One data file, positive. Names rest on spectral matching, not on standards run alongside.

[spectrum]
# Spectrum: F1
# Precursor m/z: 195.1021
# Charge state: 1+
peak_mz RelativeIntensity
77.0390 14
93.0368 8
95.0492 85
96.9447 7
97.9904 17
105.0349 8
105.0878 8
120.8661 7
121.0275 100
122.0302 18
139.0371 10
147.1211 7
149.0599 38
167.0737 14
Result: Ion C11H15O3+, likely [M+H]+ of C11H14O3; structure open. (p = 0.90). Observed at 6.1 min.
Chance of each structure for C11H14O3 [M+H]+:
- 28% Butyl paraben, CCCCOC(=O)c1ccc(O)cc1
- 5% butyl 6-oxocyclohexa-1,3-diene-1-carboxylate, CCCCOC(=O)C1=CC=CCC1=O
- 5% Isobutyl 4-hydroxybenzoate, CC(C)COC(=O)c1ccc(O)cc1
- 3% Butyl salicylate, CCCCOC(=O)c1ccccc1O
- 59% other
Assigned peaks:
- 77.0390 C6H5+
- 95.0492 C6H7O+
- 121.0275 C7H5O2+ (loss of C4H10O)
- 149.0599 C9H9O2+ (loss of C2H6O)

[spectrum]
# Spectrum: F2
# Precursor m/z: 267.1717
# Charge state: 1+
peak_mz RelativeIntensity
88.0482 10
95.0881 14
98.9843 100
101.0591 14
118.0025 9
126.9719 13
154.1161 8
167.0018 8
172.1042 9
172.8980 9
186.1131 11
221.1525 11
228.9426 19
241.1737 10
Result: Composition C12H28O4P+; not identified further. (p = 0.91). Observed at 6.7 min.
Assigned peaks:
- 98.9843 H4O4P+

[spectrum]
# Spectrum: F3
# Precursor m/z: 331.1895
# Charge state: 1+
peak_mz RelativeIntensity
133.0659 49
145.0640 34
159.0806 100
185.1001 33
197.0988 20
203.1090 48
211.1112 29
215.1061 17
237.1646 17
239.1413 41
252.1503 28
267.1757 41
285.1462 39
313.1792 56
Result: Composition C20H27O4+; not identified further. (p = 1.00). Observed at 5.2 min.
Assigned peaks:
- 133.0659 C9H9O+
- 145.0640 C10H9O+
- 159.0806 C11H11O+
- 211.1112 C15H15O+
- 215.1061 C14H15O2+
- 237.1646 C18H21+ (loss of C2H6O4)
- 239.1413 C17H19O+ (loss of C3H8O3)
- 267.1757 C19H23O+ (loss of CH2O2 + H2O)
- 285.1462 C18H21O3+ (loss of C2H6O)
- 313.1792 C20H25O3+ (loss of H2O)

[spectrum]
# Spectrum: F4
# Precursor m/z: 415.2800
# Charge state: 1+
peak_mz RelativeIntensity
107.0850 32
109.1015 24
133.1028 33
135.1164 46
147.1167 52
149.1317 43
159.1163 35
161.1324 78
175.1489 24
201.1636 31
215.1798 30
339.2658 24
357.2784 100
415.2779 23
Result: Composition C24H40NaO4+; not identified further. Likely class: Steroids and steroid derivatives. (p = 1.00). Observed at 5.6 min.
Assigned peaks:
- 107.0850 C8H11+
- 109.1015 C8H13+
- 135.1164 C10H15+
- 147.1167 C11H15+
- 149.1317 C11H17+
- 159.1163 C12H15+
- 161.1324 C12H17+
- 175.1489 C13H19+
- 201.1636 C15H21+
- 215.1798 C16H23+
- 415.2779 precursor

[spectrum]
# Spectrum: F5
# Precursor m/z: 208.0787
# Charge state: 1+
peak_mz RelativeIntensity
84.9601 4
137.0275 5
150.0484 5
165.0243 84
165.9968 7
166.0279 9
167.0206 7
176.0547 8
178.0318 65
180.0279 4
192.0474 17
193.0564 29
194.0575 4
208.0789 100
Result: Ion C11H14NOS+, likely [M+H]+ of C11H13NOS; structure open. (p = 0.92). Observed at 5.5 min.
Assigned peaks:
- 178.0318 C9H8NOS+ (loss of C2H6)
- 192.0474 C10H10NOS+ (loss of CH4)
- 208.0789 precursor

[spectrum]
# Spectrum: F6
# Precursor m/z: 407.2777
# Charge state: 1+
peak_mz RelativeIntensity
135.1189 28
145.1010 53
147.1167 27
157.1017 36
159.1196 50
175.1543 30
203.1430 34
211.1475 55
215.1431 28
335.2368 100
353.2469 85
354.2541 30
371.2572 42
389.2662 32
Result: Level 3: C24H38O5 | [M+H]+ | CC12CCC(O)CC1C(O)C(=O)C1C3CCC(C(C)CCC(=O)O)C3(C)CCC12 or isomer The isomer 3-alpha-7-beta-12-keto (CC(CCC(=O)O)C1CCC2C3C(O)CC4CC(O)CCC4(C)C3CC(=O)C12C) fits about as well. Observed at 5.4 min.
Assigned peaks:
- 145.1010 C11H13+
- 147.1167 C11H15+
- 157.1017 C12H13+
- 211.1475 C16H19+
- 215.1431 C15H19O+
- 335.2368 C24H31O+ (loss of H8O4)
- 353.2469 C24H33O2+ (loss of 3 H2O)
- 371.2572 C24H35O3+ (loss of 2 H2O)
- 389.2662 C24H37O4+ (loss of H2O)

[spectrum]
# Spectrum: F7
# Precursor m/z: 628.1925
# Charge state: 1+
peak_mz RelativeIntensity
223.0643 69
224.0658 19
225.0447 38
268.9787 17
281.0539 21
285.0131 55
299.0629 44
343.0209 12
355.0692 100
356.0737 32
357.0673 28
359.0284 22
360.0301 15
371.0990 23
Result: Precursor ion composition C27H34NO16+; no structure assigned. Observed at 9.3 min.
Assigned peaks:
- 268.9787 C6H5O12+
- 357.0673 C11H17O13+
- 371.0990 C16H19O10+

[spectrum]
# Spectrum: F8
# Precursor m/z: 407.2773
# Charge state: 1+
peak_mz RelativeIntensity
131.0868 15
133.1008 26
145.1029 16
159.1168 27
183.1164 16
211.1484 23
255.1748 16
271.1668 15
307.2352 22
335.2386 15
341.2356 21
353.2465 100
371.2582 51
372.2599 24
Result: Composition C24H39O5+; not identified further. Likely class: Steroids and steroid derivatives. (p = 0.98). Observed at 4.8 min.
Assigned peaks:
- 131.0868 C10H11+
- 133.1008 C10H13+
- 159.1168 C12H15+
- 183.1164 C14H15+
- 211.1484 C16H19+
- 335.2386 C24H31O+ (loss of H8O4)
- 353.2465 C24H33O2+ (loss of 3 H2O)
- 371.2582 C24H35O3+ (loss of 2 H2O)

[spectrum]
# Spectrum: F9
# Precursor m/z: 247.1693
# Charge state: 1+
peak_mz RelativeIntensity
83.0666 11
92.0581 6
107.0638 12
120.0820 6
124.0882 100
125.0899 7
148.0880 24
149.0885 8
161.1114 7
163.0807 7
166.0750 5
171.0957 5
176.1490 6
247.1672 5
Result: Composition C16H23O2+; not identified further. (p = 0.95). Observed at 10.9 min.

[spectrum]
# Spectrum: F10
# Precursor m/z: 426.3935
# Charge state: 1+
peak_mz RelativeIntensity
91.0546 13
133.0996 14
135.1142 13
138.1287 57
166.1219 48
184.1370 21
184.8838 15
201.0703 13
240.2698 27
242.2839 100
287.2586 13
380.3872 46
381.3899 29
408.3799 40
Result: Best ion formula, uncertain: C26H52NO3+. (p = 0.86). Observed at 9.0 min.
Assigned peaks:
- 91.0546 C7H7+
- 138.1287 C9H16N+
- 166.1219 C10H16NO+
- 240.2698 C16H34N+
- 242.2839 C16H36N+
- 287.2586 C17H35O3+
- 380.3872 C25H50NO+ (loss of CH2O2)
- 408.3799 C26H50NO2+ (loss of H2O)

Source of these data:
Organisms in the study include: Homo sapiens, Rattus norvegicus
Acquired on: maXis
Preparation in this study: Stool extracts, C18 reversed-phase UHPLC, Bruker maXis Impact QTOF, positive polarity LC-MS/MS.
Material: stool
Method: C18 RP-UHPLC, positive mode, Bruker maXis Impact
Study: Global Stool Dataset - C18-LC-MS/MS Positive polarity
